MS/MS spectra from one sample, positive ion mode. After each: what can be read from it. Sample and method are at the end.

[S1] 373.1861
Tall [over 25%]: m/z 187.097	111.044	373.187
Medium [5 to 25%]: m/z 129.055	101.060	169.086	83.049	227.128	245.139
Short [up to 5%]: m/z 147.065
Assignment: Composition C18H29O8+; not identified further. (p = 0.96). tR 9.1 min.
Peak formulas, by exact mass: 83.049: C5H7O+ | 101.060: C5H9O2+ | 111.044: C6H7O2+ | 129.055: C6H9O3+ | 147.065: C6H11O4+ | 169.086: C9H13O3+ | 187.097: C9H15O4+ (loss of C9H14O4) | 227.128: C12H19O4+ (loss of C6H10O4) | 245.139: C12H21O5+ (loss of C6H8O3) | 373.187: precursor

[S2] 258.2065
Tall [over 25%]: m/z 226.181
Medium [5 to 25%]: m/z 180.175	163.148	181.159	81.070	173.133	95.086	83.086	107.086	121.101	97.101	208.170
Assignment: Composition C14H28NO3+; not identified further. (p = 1.00). tR 9.1 min.
Peak formulas, by exact mass: 81.070: C6H9+ (loss of C8H19NO3) | 83.086: C6H11+ (loss of C8H17NO3) | 95.086: C7H11+ (loss of C7H17NO3) | 97.101: C7H13+ (loss of C7H15NO3) | 107.086: C8H11+ (loss of C6H17NO3) | 121.101: C9H13+ (loss of C5H15NO3) | 163.148: C12H19+ (loss of C2H9NO3) | 173.133: C13H17+ (loss of CH11NO3) | 180.175: C12H22N+ (loss of C2H6O3) | 181.159: C12H21O+ (loss of C2H7NO2) | 208.170: C13H22NO+ (loss of CH6O2) | 226.181: C13H24NO2+ (loss of CH4O)

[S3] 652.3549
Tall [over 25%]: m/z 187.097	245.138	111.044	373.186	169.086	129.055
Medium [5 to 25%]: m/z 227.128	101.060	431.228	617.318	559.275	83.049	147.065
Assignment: C30H54NO14+; most likely C30H50O14 as [M+NH4]+. No structure assigned. Class: Carboxylic acids and derivatives. (p = 0.92). tR 9.1 min.
Peak formulas, by exact mass: 83.049: C5H7O+ | 101.060: C5H9O2+ | 111.044: C6H7O2+ | 129.055: C6H9O3+ | 147.065: C6H11O4+ | 169.086: C9H13O3+ | 187.097: C9H15O4+ | 227.128: C12H19O4+ | 245.138: C12H21O5+ | 373.186: C18H29O8+ | 431.228: C21H35O9+ | 559.275: C27H43O12+ (loss of C3H11NO2) | 617.318: C30H49O13+ (loss of H2O + NH3)

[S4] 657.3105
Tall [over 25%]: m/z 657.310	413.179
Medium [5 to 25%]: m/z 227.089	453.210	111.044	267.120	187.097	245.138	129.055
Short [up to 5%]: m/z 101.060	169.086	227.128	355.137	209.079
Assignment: C30H50NaO14+; most likely C30H50O14 as [M+Na]+. No structure assigned. Class: Carboxylic acids and derivatives. (p = 0.96). tR 9.1 min.
Peak formulas, by exact mass: 101.060: C5H9O2+ | 111.044: C6H7O2+ | 129.055: C6H9O3+ | 169.086: C9H13O3+ | 187.097: C9H15O4+ | 209.079: C9H14NaO4+ | 227.089: C9H16NaO5+ | 227.128: C12H19O4+ | 245.138: C12H21O5+ | 267.120: C12H20NaO5+ | 355.137: C15H24NaO8+ | 413.179: C18H30NaO9+ | 453.210: C21H34NaO9+ | 657.310: precursor

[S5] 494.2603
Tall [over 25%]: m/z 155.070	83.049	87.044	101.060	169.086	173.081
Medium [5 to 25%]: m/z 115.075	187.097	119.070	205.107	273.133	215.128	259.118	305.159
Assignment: C22H40NO11+; most likely C22H36O11 as [M+NH4]+. No structure assigned. (p = 0.99). tR 9.1 min.
Peak formulas, by exact mass: 83.049: C5H7O+ | 87.044: C4H7O2+ | 101.060: C5H9O2+ | 115.075: C6H11O2+ | 119.070: C5H11O3+ | 155.070: C8H11O3+ | 169.086: C9H13O3+ | 173.081: C8H13O4+ | 187.097: C9H15O4+ | 205.107: C9H17O5+ | 215.128: C11H19O4+ | 259.118: C12H19O6+ | 273.133: C13H21O6+ | 305.159: C14H25O7+ (loss of C8H15NO4)

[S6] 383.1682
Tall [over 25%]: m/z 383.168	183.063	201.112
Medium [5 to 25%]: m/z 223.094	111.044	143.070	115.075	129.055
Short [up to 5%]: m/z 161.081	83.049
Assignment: C17H28NaO8+; most likely C17H28O8 as [M+Na]+. No structure assigned. (p = 0.99). tR 9.2 min.
Peak formulas, by exact mass: 83.049: C5H7O+ | 111.044: C6H7O2+ | 115.075: C6H11O2+ | 129.055: C6H9O3+ | 143.070: C7H11O3+ | 161.081: C7H13O4+ | 183.063: C7H12NaO4+ | 201.112: C10H17O4+ (loss of C7H11NaO4) | 223.094: C10H16NaO4+ (loss of C7H12O4) | 383.168: precursor

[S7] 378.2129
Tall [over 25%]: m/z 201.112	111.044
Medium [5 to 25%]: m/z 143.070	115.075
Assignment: C17H32NO8+; most likely C17H28O8 as [M+NH4]+. No structure assigned. (p = 1.00). tR 9.2 min.
Peak formulas, by exact mass: 111.044: C6H7O2+ | 115.075: C6H11O2+ | 143.070: C7H11O3+ | 201.112: C10H17O4+ (loss of C7H15NO4)

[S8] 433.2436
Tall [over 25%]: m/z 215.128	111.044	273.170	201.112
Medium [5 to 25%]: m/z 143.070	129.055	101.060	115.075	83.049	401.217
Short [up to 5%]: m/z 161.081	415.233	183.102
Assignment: C21H37O9+; most likely C21H36O9 as [M+H]+. No structure assigned. (p = 0.72). tR 9.2 min.
Peak formulas, by exact mass: 83.049: C5H7O+ | 101.060: C5H9O2+ | 111.044: C6H7O2+ | 115.075: C6H11O2+ | 129.055: C6H9O3+ | 143.070: C7H11O3+ | 161.081: C7H13O4+ | 183.102: C10H15O3+ | 201.112: C10H17O4+ | 215.128: C11H19O4+ | 273.170: C14H25O5+ (loss of C7H12O4) | 401.217: C20H33O8+ (loss of CH4O) | 415.233: C21H35O8+ (loss of H2O)

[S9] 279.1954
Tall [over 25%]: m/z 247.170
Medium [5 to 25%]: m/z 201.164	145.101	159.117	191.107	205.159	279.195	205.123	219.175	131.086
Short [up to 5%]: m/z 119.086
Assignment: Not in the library, but it fragments like Methyl jasmonate (CCC=CCC1C(=O)CCC1CC(=O)OC) offset by +54.0470 = +C4H6. Ion C17H27O3+, neutral C17H26O3. The formula is firmer than the structure. tR 9.2 min.
Peak formulas, by exact mass: 119.086: C9H11+ (loss of C8H16O3) | 131.086: C10H11+ (loss of C7H16O3) | 145.101: C11H13+ (loss of C6H14O3) | 159.117: C12H15+ (loss of C5H12O3) | 191.107: C12H15O2+ (loss of C5H12O) | 201.164: C15H21+ (loss of C2H6O3) | 205.123: C13H17O2+ (loss of C4H10O) | 205.159: C14H21O+ (loss of C3H6O2) | 219.175: C15H23O+ (loss of C2H4O2) | 247.170: C16H23O2+ (loss of CH4O) | 279.195: precursor

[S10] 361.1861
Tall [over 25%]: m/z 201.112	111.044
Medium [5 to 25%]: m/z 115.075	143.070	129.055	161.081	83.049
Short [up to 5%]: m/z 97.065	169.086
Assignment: Composition C17H29O8+; not identified further. (p = 1.00). tR 9.2 min.
Peak formulas, by exact mass: 83.049: C5H7O+ | 97.065: C6H9O+ | 111.044: C6H7O2+ | 115.075: C6H11O2+ | 129.055: C6H9O3+ | 143.070: C7H11O3+ | 161.081: C7H13O4+ | 169.086: C9H13O3+ (loss of C8H16O5) | 201.112: C10H17O4+ (loss of C7H12O4)

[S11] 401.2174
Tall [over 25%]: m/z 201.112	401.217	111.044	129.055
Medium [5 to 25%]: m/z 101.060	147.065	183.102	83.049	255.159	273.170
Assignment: Composition C20H33O8+; not identified further. Class: Carboxylic acids and derivatives. (p = 1.00). tR 9.2 min.
Peak formulas, by exact mass: 83.049: C5H7O+ | 101.060: C5H9O2+ | 111.044: C6H7O2+ | 129.055: C6H9O3+ | 147.065: C6H11O4+ | 183.102: C10H15O3+ | 201.112: C10H17O4+ | 255.159: C14H23O4+ (loss of C6H10O4) | 273.170: C14H25O5+ (loss of C6H8O3) | 401.217: precursor

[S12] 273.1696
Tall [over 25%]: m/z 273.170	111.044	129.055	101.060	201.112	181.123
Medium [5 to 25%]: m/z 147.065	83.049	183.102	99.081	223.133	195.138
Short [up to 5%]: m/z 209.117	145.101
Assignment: Composition C14H25O5+; not identified further. (p = 0.98). tR 9.2 min.
Peak formulas, by exact mass: 83.049: C5H7O+ (loss of C9H18O4) | 99.081: C6H11O+ (loss of C8H14O4) | 101.060: C5H9O2+ (loss of C9H16O3) | 111.044: C6H7O2+ (loss of C8H18O3) | 129.055: C6H9O3+ (loss of C8H16O2) | 145.101: C11H13+ (loss of C3H12O5) | 147.065: C6H11O4+ (loss of C8H14O) | 181.123: C11H17O2+ (loss of C3H8O3) | 183.102: C10H15O3+ (loss of C4H10O2) | 195.138: C12H19O2+ (loss of C2H6O3) | 201.112: C10H17O4+ (loss of C4H8O) | 209.117: C12H17O3+ (loss of C2H8O2) | 223.133: C13H19O3+ (loss of CH6O2) | 273.170: precursor

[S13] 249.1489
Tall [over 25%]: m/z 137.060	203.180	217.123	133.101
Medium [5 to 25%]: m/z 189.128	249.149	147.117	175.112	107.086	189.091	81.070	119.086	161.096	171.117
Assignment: Composition C15H21O3+; not identified further. (p = 1.00). tR 9.2 min.
Peak formulas, by exact mass: 81.070: C6H9+ (loss of C9H12O3) | 107.086: C8H11+ (loss of C7H10O3) | 119.086: C9H11+ (loss of C6H10O3) | 133.101: C10H13+ (loss of C5H8O3) | 137.060: C8H9O2+ (loss of C7H12O) | 147.117: C11H15+ (loss of C4H6O3) | 161.096: C11H13O+ (loss of C4H8O2) | 171.117: C13H15+ (loss of C2H6O3) | 175.112: C12H15O+ (loss of C3H6O2) | 189.091: C12H13O2+ (loss of C3H8O) | 189.128: C13H17O+ (loss of C2H4O2) | 217.123: C14H17O2+ (loss of CH4O) | 249.149: precursor

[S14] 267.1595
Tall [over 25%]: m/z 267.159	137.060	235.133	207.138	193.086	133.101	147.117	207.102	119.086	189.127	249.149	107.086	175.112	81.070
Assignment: Composition C15H23O4+; not identified further. (p = 1.00). tR 9.2 min.
Peak formulas, by exact mass: 81.070: C6H9+ (loss of C9H14O4) | 107.086: C8H11+ (loss of C7H12O4) | 119.086: C9H11+ (loss of C6H12O4) | 133.101: C10H13+ (loss of C5H10O4) | 137.060: C8H9O2+ (loss of C7H14O2) | 147.117: C11H15+ (loss of C4H8O4) | 175.112: C12H15O+ (loss of C3H8O3) | 189.127: C13H17O+ (loss of C2H6O3) | 193.086: C11H13O3+ (loss of C4H10O) | 207.102: C12H15O3+ (loss of C3H8O) | 207.138: C13H19O2+ (loss of C2H4O2) | 235.133: C14H19O3+ (loss of CH4O) | 249.149: C15H21O3+ (loss of H2O) | 267.159: precursor

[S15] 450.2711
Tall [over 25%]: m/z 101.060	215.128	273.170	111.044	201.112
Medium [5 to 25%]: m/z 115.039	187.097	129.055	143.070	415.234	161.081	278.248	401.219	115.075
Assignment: C21H40NO9+; most likely C21H36O9 as [M+NH4]+. No structure assigned. (p = 0.96). tR 9.3 min.
Peak formulas, by exact mass: 101.060: C5H9O2+ | 111.044: C6H7O2+ | 115.039: C5H7O3+ | 115.075: C6H11O2+ | 129.055: C6H9O3+ | 143.070: C7H11O3+ | 161.081: C7H13O4+ | 187.097: C9H15O4+ | 201.112: C10H17O4+ | 215.128: C11H19O4+ | 273.170: C14H25O5+ (loss of C7H15NO4) | 278.248: C18H32NO+ (loss of C3H8O8) | 415.234: C21H35O8+ (loss of H2O + NH3)

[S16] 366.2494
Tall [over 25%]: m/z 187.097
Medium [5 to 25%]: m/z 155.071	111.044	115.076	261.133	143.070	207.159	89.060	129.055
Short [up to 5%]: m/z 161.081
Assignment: C17H36NO7+; most likely C17H32O7 as [M+NH4]+. No structure assigned. (p = 0.97). tR 9.3 min.
Ranked candidates for C17H32O7 [M+NH4]+: CCCCOCCOCCOCCOC(=O)CCCCC(=O)OC (in silico), p=15% | not listed, p=85%
Peak formulas, by exact mass: 89.060: C4H9O2+ | 111.044: C6H7O2+ | 115.076: C6H11O2+ | 129.055: C6H9O3+ | 143.070: C7H11O3+ | 155.071: C8H11O3+ | 161.081: C7H13O4+ | 187.097: C9H15O4+ (loss of C8H21NO3) | 207.159: C10H23O4+ (loss of C7H13NO3)

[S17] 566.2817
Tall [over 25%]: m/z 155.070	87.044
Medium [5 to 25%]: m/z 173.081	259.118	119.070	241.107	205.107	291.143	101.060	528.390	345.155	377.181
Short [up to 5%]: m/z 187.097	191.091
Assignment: C25H44NO13+; most likely C25H40O13 as [M+NH4]+. No structure assigned. (p = 0.99). tR 9.3 min.
Ranked candidates for C25H40O13 [M+NH4]+: COC(=O)CC(C)OC(=O)CC(C)OC(=O)CC(C)OC(=O)CC(C)OC(=O)CC(C)OC(=O)CC(C)O (in silico), p=16% | not listed, p=84%
Peak formulas, by exact mass: 87.044: C4H7O2+ | 101.060: C5H9O2+ | 119.070: C5H11O3+ | 155.070: C8H11O3+ | 173.081: C8H13O4+ | 187.097: C9H15O4+ | 191.091: C8H15O5+ | 205.107: C9H17O5+ | 241.107: C12H17O5+ | 259.118: C12H19O6+ | 291.143: C13H23O7+ | 345.155: C16H25O8+ | 377.181: C17H29O9+ (loss of C8H15NO4)

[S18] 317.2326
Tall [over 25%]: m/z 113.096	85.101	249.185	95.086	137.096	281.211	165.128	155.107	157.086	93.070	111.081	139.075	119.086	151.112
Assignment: C17H33O5+; most likely C17H32O5 as [M+H]+. No structure assigned. (p = 0.97). tR 9.3 min.
Peak formulas, by exact mass: 85.101: C6H13+ | 93.070: C7H9+ | 95.086: C7H11+ | 111.081: C7H11O+ | 113.096: C7H13O+ | 119.086: C9H11+ (loss of C8H22O5) | 137.096: C9H13O+ (loss of C8H20O4) | 139.075: C8H11O2+ (loss of C9H22O3) | 151.112: C10H15O+ (loss of C7H18O4) | 155.107: C9H15O2+ (loss of C8H18O3) | 157.086: C8H13O3+ (loss of C9H20O2) | 165.128: C11H17O+ (loss of C6H16O4) | 249.185: C16H25O2+ (loss of CH8O3) | 281.211: C17H29O3+ (loss of 2 H2O)

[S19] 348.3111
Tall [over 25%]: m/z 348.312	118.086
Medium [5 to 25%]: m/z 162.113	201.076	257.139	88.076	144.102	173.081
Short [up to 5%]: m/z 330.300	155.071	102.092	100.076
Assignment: C19H42NO4+; most likely C19H41NO4 as [M+H]+. No structure assigned. (p = 0.94). tR 9.4 min.
Ranked candidates for C19H41NO4 [M+H]+: 1-[bis(2-hydroxyethyl)amino]-3-dodecoxypropan-2-ol, CCCCCCCCCCCCOCC(O)CN(CCO)CCO, p=47% | not listed, p=53%
Peak formulas, by exact mass: 88.076: C4H10NO+ | 100.076: C5H10NO+ | 102.092: C5H12NO+ | 118.086: C5H12NO2+ | 144.102: C7H14NO2+ | 162.113: C7H16NO3+ (loss of C12H26O) | 330.300: C19H40NO3+ (loss of H2O) | 348.312: precursor

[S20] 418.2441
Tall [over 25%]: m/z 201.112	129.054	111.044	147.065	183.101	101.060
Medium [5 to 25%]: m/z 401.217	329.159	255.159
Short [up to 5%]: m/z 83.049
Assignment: Composition C20H36NO8+; not identified further. (p = 1.00). tR 9.5 min.
Peak formulas, by exact mass: 83.049: C5H7O+ | 101.060: C5H9O2+ | 111.044: C6H7O2+ | 129.054: C6H9O3+ | 147.065: C6H11O4+ | 183.101: C10H15O3+ | 201.112: C10H17O4+ | 255.159: C14H23O4+ (loss of C6H13NO4) | 329.159: C16H25O7+ (loss of C4H11NO) | 401.217: C20H33O8+ (loss of NH3)

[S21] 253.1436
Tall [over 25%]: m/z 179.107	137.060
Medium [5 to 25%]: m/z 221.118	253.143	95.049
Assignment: C14H21O4+; most likely C14H20O4 as [M+H]+. No structure assigned. (p = 0.90). tR 9.6 min.
Peak formulas, by exact mass: 95.049: C6H7O+ (loss of C8H14O3) | 137.060: C8H9O2+ (loss of C6H12O2) | 179.107: C11H15O2+ (loss of C3H6O2) | 221.118: C13H17O3+ (loss of CH4O) | 253.143: precursor

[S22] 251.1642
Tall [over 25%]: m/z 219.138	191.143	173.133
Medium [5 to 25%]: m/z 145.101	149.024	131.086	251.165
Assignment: C15H23O3+; most likely C15H22O3 as [M+H]+. No structure assigned. (p = 0.95). tR 9.6 min.
Ranked candidates for C15H22O3 [M+H]+: C=C1C2CCC(C)(C)C1CCC(=O)C2C(=O)OC, p=6% | 3-(2-adamantyl)-2-(methoxymethyl)prop-2-enoic acid, COCC(=CC1C2CC3CC(C2)CC1C3)C(=O)O, p=4% | not listed, p=90%
Peak formulas, by exact mass: 131.086: C10H11+ (loss of C5H12O3) | 145.101: C11H13+ (loss of C4H10O3) | 173.133: C13H17+ (loss of C2H6O3) | 191.143: C13H19O+ (loss of C2H4O2) | 219.138: C14H19O2+ (loss of CH4O) | 251.165: precursor

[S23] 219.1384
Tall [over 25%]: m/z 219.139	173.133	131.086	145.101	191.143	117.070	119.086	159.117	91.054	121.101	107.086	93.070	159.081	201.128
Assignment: Composition C14H19O2+; not identified further. (p = 1.00). tR 9.6 min.
Peak formulas, by exact mass: 91.054: C7H7+ (loss of C7H12O2) | 93.070: C7H9+ (loss of C7H10O2) | 107.086: C8H11+ (loss of C6H8O2) | 117.070: C9H9+ (loss of C5H10O2) | 119.086: C9H11+ (loss of C5H8O2) | 121.101: C9H13+ (loss of C5H6O2) | 131.086: C10H11+ (loss of C4H8O2) | 145.101: C11H13+ (loss of C3H6O2) | 159.081: C11H11O+ (loss of C3H8O) | 159.117: C12H15+ (loss of C2H4O2) | 173.133: C13H17+ (loss of CH2O2) | 191.143: C13H19O+ (loss of CO) | 201.128: C14H17O+ (loss of H2O) | 219.139: precursor

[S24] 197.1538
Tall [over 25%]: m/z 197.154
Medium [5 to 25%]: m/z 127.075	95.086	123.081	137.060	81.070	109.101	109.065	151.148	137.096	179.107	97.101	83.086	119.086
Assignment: Composition C12H21O2+; not identified further. (p = 1.00). tR 9.6 min.
Peak formulas, by exact mass: 81.070: C6H9+ (loss of C6H12O2) | 83.086: C6H11+ (loss of C6H10O2) | 95.086: C7H11+ (loss of C5H10O2) | 97.101: C7H13+ (loss of C5H8O2) | 109.065: C7H9O+ (loss of C5H12O) | 109.101: C8H13+ (loss of C4H8O2) | 119.086: C9H11+ (loss of C3H10O2) | 123.081: C8H11O+ (loss of C4H10O) | 127.075: C7H11O2+ (loss of C5H10) | 137.096: C9H13O+ (loss of C3H8O) | 151.148: C11H19+ (loss of CH2O2) | 197.154: precursor

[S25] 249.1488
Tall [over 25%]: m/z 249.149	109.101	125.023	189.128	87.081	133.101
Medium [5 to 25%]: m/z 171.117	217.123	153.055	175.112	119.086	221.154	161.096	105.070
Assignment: Composition C15H21O3+; not identified further. (p = 0.99). tR 9.6 min.
Ranked candidates for C15H20O3 [M+H]+: CCC=C(C)C=C(C)c1oc(=O)cc(OC)c1C, p=13% | CCC(C)C=C(C)C=Cc1cc(OC)cc(=O)o1 (in silico), p=5% | CCC=C(C)C=C(C)c1cc(OC)c(C)c(=O)o1, p=4% | not listed, p=78%
Peak formulas, by exact mass: 87.081: C5H11O+ (loss of C10H10O2) | 105.070: C8H9+ (loss of C7H12O3) | 109.101: C8H13+ (loss of C7H8O3) | 119.086: C9H11+ (loss of C6H10O3) | 125.023: C6H5O3+ (loss of C9H16) | 133.101: C10H13+ (loss of C5H8O3) | 153.055: C8H9O3+ (loss of C7H12) | 161.096: C11H13O+ (loss of C4H8O2) | 171.117: C13H15+ (loss of C2H6O3) | 175.112: C12H15O+ (loss of C3H6O2) | 189.128: C13H17O+ (loss of C2H4O2) | 217.123: C14H17O2+ (loss of CH4O) | 221.154: C14H21O2+ (loss of CO) | 249.149: precursor

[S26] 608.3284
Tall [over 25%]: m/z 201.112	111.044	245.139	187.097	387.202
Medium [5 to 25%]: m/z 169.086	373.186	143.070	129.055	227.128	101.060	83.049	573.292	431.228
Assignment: C28H50NO13+; most likely C28H46O13 as [M+NH4]+. No structure assigned. (p = 0.99). tR 9.6 min.
Peak formulas, by exact mass: 83.049: C5H7O+ | 101.060: C5H9O2+ | 111.044: C6H7O2+ | 129.055: C6H9O3+ | 143.070: C7H11O3+ | 169.086: C9H13O3+ | 187.097: C9H15O4+ | 201.112: C10H17O4+ | 227.128: C12H19O4+ | 245.139: C12H21O5+ | 373.186: C18H29O8+ | 387.202: C19H31O8+ | 431.228: C21H35O9+ (loss of C7H15NO4) | 573.292: C28H45O12+ (loss of H2O + NH3)

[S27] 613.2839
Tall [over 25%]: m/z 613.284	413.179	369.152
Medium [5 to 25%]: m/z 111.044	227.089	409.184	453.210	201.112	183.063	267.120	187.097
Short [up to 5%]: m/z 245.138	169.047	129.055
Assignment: C28H46NaO13+; most likely C28H46O13 as [M+Na]+. No structure assigned. (p = 0.96). tR 9.6 min.
Peak formulas, by exact mass: 111.044: C6H7O2+ | 129.055: C6H9O3+ | 169.047: C6H10NaO4+ | 183.063: C7H12NaO4+ | 187.097: C9H15O4+ | 201.112: C10H17O4+ | 227.089: C9H16NaO5+ | 245.138: C12H21O5+ | 267.120: C12H20NaO5+ | 369.152: C16H26NaO8+ | 409.184: C19H30NaO8+ | 413.179: C18H30NaO9+ | 453.210: C21H34NaO9+ (loss of C7H12O4) | 613.284: precursor

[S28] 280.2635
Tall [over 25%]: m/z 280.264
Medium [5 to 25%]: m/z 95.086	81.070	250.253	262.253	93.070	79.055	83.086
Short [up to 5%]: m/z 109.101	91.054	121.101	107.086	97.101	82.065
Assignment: Composition C18H34NO+; not identified further. (p = 0.98). tR 9.6 min.
Peak formulas, by exact mass: 79.055: C6H7+ | 81.070: C6H9+ (loss of C12H25NO) | 82.065: C5H8N+ (loss of C13H26O) | 83.086: C6H11+ (loss of C12H23NO) | 91.054: C7H7+ (loss of C11H27NO) | 93.070: C7H9+ (loss of C11H25NO) | 95.086: C7H11+ (loss of C11H23NO) | 97.101: C7H13+ (loss of C11H21NO) | 107.086: C8H11+ (loss of C10H23NO) | 109.101: C8H13+ (loss of C10H21NO) | 121.101: C9H13+ (loss of C9H21NO) | 250.253: C17H32N+ (loss of CH2O) | 262.253: C18H32N+ (loss of H2O) | 280.264: precursor

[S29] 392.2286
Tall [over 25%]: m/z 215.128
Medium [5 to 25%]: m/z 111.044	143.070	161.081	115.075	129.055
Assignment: C18H34NO8+; most likely C18H30O8 as [M+NH4]+. No structure assigned. (p = 0.99). tR 9.6 min.
Ranked candidates for C18H30O8 [M+NH4]+: COC(=O)CCCCC(=O)OCCCCOC(=O)CCCCC(=O)OC, p=27% | not listed, p=73%
Peak formulas, by exact mass: 111.044: C6H7O2+ | 115.075: C6H11O2+ | 129.055: C6H9O3+ | 143.070: C7H11O3+ | 161.081: C7H13O4+ | 215.128: C11H19O4+ (loss of C7H15NO4)

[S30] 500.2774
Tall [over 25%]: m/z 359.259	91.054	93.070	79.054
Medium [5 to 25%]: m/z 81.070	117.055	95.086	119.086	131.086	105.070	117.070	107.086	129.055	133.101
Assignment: [M+H]+ of LPE 20:5, C25H42NO7P (rule-based lipid annotation). tR 9.7 min.
Peak formulas, by exact mass: 79.054: C6H7+ | 81.070: C6H9+ | 91.054: C7H7+ | 93.070: C7H9+ | 95.086: C7H11+ | 105.070: C8H9+ | 107.086: C8H11+ | 117.055: C5H9O3+ | 117.070: C9H9+ | 119.086: C9H11+ | 129.055: C6H9O3+ | 131.086: C10H11+ | 133.101: C10H13+ | 359.259: C23H35O3+ (loss of C2H8NO4P)

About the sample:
Source given for the study: environmental samples
Instrument: Q Exactive
Setting: coral reef, Moorea
Material: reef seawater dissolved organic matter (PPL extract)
Extract: solid-phase extraction (PPL)
Project: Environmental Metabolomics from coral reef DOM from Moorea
